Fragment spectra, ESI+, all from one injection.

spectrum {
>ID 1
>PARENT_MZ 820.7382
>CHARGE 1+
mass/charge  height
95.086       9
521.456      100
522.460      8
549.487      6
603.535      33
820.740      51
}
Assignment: Lipid: TG 48:2 (C51H94O6, [M+NH4]+).
Assigned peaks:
95.086 C7H11+
521.456 C33H61O4+
549.487 C35H65O4+
603.535 C39H71O4+
820.740 C51H98NO6+ (precursor)

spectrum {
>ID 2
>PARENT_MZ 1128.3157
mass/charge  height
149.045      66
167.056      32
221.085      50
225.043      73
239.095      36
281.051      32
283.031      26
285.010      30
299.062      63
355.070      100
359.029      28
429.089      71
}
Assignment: Unassigned.

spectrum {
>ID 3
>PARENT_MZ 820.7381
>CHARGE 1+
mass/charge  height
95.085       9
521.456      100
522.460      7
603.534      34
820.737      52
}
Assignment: C51H98NO6+; most likely C51H94O6 as [M+NH4]+. No structure assigned. Class: Glycerolipids. Confidence 1.00.
Assigned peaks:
95.085 C7H11+
521.456 C33H61O4+
603.534 C39H71O4+
820.737 C51H98NO6+ (precursor)

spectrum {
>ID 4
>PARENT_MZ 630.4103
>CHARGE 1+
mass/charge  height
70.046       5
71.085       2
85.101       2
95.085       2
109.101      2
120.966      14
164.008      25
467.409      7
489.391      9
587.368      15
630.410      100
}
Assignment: C31H62NNaO8P+; most likely C31H62NO8P as [M+Na]+. No structure assigned. Class: Glycerophospholipids. Confidence 0.98.
Assigned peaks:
71.085 C5H11+
85.101 C6H13+
95.085 C7H11+
109.101 C8H13+
164.008 C2H8NNaO4P+
467.409 C29H55O4+ (C2H7NNaO4P lost)
489.391 C29H54NaO4+ (C2H8NO4P lost)
587.368 C29H57NaO8P+ (C2H5N lost)
630.410 C31H62NNaO8P+ (precursor)

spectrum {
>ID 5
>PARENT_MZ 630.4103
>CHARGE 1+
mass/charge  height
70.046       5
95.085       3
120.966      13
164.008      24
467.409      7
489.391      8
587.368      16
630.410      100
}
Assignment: C31H62NNaO8P+; most likely C31H62NO8P as [M+Na]+. No structure assigned. Class: Glycerophospholipids. Confidence 0.98.
Assigned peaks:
95.085 C7H11+
164.008 C2H8NNaO4P+
467.409 C29H55O4+ (C2H7NNaO4P lost)
489.391 C29H54NaO4+ (C2H8NO4P lost)
587.368 C29H57NaO8P+ (C2H5N lost)
630.410 C31H62NNaO8P+ (precursor)

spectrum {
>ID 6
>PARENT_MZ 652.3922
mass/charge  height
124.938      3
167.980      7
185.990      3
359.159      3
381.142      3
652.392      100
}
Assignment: Unassigned.

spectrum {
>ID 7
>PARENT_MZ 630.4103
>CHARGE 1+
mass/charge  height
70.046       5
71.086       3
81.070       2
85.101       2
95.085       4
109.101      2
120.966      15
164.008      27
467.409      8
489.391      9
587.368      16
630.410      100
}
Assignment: C31H62NNaO8P+; most likely C31H62NO8P as [M+Na]+. No structure assigned. Class: Glycerophospholipids. Confidence 0.98.
Assigned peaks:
71.086 C5H11+
81.070 C6H9+
85.101 C6H13+
95.085 C7H11+
109.101 C8H13+
164.008 C2H8NNaO4P+
467.409 C29H55O4+ (C2H7NNaO4P lost)
489.391 C29H54NaO4+ (C2H8NO4P lost)
587.368 C29H57NaO8P+ (C2H5N lost)
630.410 C31H62NNaO8P+ (precursor)

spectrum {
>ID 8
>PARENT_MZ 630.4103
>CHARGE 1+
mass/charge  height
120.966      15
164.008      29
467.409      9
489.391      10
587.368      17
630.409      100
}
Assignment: C31H62NNaO8P+; most likely C31H62NO8P as [M+Na]+. No structure assigned. Class: Glycerophospholipids. Confidence 0.98.
Assigned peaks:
164.008 C2H8NNaO4P+
467.409 C29H55O4+ (C2H7NNaO4P lost)
489.391 C29H54NaO4+ (C2H8NO4P lost)
587.368 C29H57NaO8P+ (C2H5N lost)
630.409 C31H62NNaO8P+ (precursor)

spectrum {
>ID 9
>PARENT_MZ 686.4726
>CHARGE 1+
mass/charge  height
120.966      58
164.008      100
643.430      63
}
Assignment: C35H70NNaO8P+; most likely C35H70NO8P as [M+Na]+. No structure assigned. Class: Glycerophospholipids. Confidence 0.99.
Assigned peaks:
164.008 C2H8NNaO4P+
643.430 C33H65NaO8P+ (C2H5N lost)

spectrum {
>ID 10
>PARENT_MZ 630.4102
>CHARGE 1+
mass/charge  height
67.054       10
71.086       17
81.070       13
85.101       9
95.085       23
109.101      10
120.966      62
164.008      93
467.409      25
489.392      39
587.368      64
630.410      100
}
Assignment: C31H62NNaO8P+; most likely C31H62NO8P as [M+Na]+. No structure assigned. Class: Glycerophospholipids. Confidence 0.96.
Assigned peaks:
67.054 C5H7+
71.086 C5H11+
81.070 C6H9+
85.101 C6H13+
95.085 C7H11+
109.101 C8H13+
164.008 C2H8NNaO4P+
467.409 C29H55O4+ (C2H7NNaO4P lost)
489.392 C29H54NaO4+ (C2H8NO4P lost)
587.368 C29H57NaO8P+ (C2H5N lost)
630.410 C31H62NNaO8P+ (precursor)

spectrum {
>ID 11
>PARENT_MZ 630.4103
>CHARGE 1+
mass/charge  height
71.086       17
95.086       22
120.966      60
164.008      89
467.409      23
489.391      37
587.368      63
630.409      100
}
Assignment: C31H62NNaO8P+; most likely C31H62NO8P as [M+Na]+. No structure assigned. Class: Glycerophospholipids. Confidence 0.98.
Assigned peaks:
71.086 C5H11+
95.086 C7H11+
164.008 C2H8NNaO4P+
467.409 C29H55O4+ (C2H7NNaO4P lost)
489.391 C29H54NaO4+ (C2H8NO4P lost)
587.368 C29H57NaO8P+ (C2H5N lost)
630.409 C31H62NNaO8P+ (precursor)

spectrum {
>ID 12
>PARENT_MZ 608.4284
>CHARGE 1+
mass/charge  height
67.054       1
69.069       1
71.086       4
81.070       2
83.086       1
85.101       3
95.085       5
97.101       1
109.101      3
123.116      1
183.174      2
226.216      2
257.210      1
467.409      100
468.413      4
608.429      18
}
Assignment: Level 3: PE 26:0 | C31H62NO8P | [M+H]+.
Assigned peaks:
95.085 C7H11+
467.409 C29H55O4+ (C2H8NO4P lost)
608.429 C31H63NO8P+ (precursor)

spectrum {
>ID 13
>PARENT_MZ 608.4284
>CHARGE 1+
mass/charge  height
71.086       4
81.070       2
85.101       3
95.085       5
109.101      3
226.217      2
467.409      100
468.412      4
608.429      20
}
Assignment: Fragments are those of a phosphatidylethanolamine. Mass fits PE 26:0, C31H62NO8P, as [M+H]+. Only the total of carbons and double bonds is known.
Assigned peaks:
71.086 C5H11+
95.085 C7H11+
467.409 C29H55O4+ (C2H8NO4P lost)
608.429 C31H63NO8P+ (precursor)

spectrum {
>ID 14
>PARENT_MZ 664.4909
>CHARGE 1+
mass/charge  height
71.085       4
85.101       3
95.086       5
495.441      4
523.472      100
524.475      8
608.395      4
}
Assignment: Fragments are those of a phosphatidylethanolamine. Mass fits PE 30:0, C35H70NO8P, as [M+H]+.
Assigned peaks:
95.086 C7H11+
495.441 C31H59O4+ (C4H12NO4P lost)
523.472 C33H63O4+ (C2H8NO4P lost)

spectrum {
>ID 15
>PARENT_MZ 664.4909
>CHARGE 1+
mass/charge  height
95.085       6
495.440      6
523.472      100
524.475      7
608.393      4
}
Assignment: [M+H]+ of PE 30:0, C35H70NO8P (rule-based lipid annotation).
Assigned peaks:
95.085 C7H11+
495.440 C31H59O4+ (C4H12NO4P lost)
523.472 C33H63O4+ (C2H8NO4P lost)

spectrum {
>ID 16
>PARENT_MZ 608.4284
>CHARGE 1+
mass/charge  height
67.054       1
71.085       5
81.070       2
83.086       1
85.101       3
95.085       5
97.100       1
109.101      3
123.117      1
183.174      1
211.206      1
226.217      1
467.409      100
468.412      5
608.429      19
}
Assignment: [M+H]+ of PE 26:0, C31H62NO8P (rule-based lipid annotation).
Assigned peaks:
71.085 C5H11+
95.085 C7H11+
467.409 C29H55O4+ (C2H8NO4P lost)
608.429 C31H63NO8P+ (precursor)

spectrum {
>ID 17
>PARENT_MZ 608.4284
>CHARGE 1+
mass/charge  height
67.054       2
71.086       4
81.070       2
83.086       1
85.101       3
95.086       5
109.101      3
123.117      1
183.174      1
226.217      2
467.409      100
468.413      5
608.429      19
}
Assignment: Fragments are those of a phosphatidylethanolamine. Mass fits PE 26:0, C31H62NO8P, as [M+H]+.
Assigned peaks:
95.086 C7H11+
467.409 C29H55O4+ (C2H8NO4P lost)
608.429 C31H63NO8P+ (precursor)

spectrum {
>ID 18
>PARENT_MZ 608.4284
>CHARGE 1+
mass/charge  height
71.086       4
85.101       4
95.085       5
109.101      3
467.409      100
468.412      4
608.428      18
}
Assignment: [M+H]+ of PE 26:0, C31H62NO8P (rule-based lipid annotation). Sum composition; the individual chains are not resolved.
Assigned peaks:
95.085 C7H11+
467.409 C29H55O4+ (C2H8NO4P lost)
608.428 C31H63NO8P+ (precursor)

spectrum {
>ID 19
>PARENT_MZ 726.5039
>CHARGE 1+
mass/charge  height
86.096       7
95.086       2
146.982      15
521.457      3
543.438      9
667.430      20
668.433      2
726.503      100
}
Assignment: [M+Na]+ of PC 30:1, C38H74NO8P. Confidence 0.95.
Assigned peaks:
86.096 C5H12N+
95.086 C7H11+
146.982 C2H5NaO4P+
521.457 C33H61O4+
543.438 C33H60NaO4+ (C5H14NO4P lost)
667.430 C35H65NaO8P+ (C3H9N lost)
726.503 C38H74NNaO8P+ (precursor)

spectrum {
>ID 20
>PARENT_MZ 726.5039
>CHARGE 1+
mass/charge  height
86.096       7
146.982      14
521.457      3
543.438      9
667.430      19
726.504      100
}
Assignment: [M+Na]+ of PC 30:1, C38H74NO8P. Confidence 0.96.
Assigned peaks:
86.096 C5H12N+
146.982 C2H5NaO4P+
521.457 C33H61O4+
543.438 C33H60NaO4+ (C5H14NO4P lost)
667.430 C35H65NaO8P+ (C3H9N lost)
726.504 C38H74NNaO8P+ (precursor)

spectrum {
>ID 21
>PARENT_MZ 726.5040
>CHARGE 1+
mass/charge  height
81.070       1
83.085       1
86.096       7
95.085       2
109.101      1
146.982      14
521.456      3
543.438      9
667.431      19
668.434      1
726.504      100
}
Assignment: [M+Na]+ of PC 30:1, C38H74NO8P. Confidence 0.95.
Assigned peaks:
81.070 C6H9+
83.085 C6H11+
86.096 C5H12N+
95.085 C7H11+
109.101 C8H13+
146.982 C2H5NaO4P+
521.456 C33H61O4+
543.438 C33H60NaO4+ (C5H14NO4P lost)
667.431 C35H65NaO8P+ (C3H9N lost)
726.504 C38H74NNaO8P+ (precursor)

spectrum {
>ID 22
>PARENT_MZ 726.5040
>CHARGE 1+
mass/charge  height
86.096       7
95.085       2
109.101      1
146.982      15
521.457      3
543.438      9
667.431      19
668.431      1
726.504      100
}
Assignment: [M+Na]+ of PC 30:1, C38H74NO8P. Confidence 0.95.
Assigned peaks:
86.096 C5H12N+
95.085 C7H11+
109.101 C8H13+
146.982 C2H5NaO4P+
521.457 C33H61O4+
543.438 C33H60NaO4+ (C5H14NO4P lost)
667.431 C35H65NaO8P+ (C3H9N lost)
726.504 C38H74NNaO8P+ (precursor)

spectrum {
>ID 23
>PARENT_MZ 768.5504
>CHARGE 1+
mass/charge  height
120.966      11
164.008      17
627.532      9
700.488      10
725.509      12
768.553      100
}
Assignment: [M+Na]+ of PE 36:1, C41H80NO8P. Confidence 0.92.
Assigned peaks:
164.008 C2H8NNaO4P+
627.532 C39H72NaO4+ (C2H8NO4P lost)
700.488 C36H72NNaO8P+ (C5H8 lost)
725.509 C39H75NaO8P+ (C2H5N lost)
768.553 C41H80NNaO8P+ (precursor)

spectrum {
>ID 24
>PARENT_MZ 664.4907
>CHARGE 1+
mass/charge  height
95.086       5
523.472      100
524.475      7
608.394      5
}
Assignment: The ion is C35H71NO8P+. Class: Glycerophospholipids. Confidence 1.00.
Assigned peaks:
95.086 C7H11+
523.472 C33H63O4+ (C2H8NO4P lost)

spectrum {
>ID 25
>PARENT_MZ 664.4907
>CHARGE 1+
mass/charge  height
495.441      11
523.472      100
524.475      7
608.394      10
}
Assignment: The ion is C35H71NO8P+. Class: Glycerophospholipids. Confidence 0.99.
Assigned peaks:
495.441 C31H59O4+ (C4H12NO4P lost)
523.472 C33H63O4+ (C2H8NO4P lost)
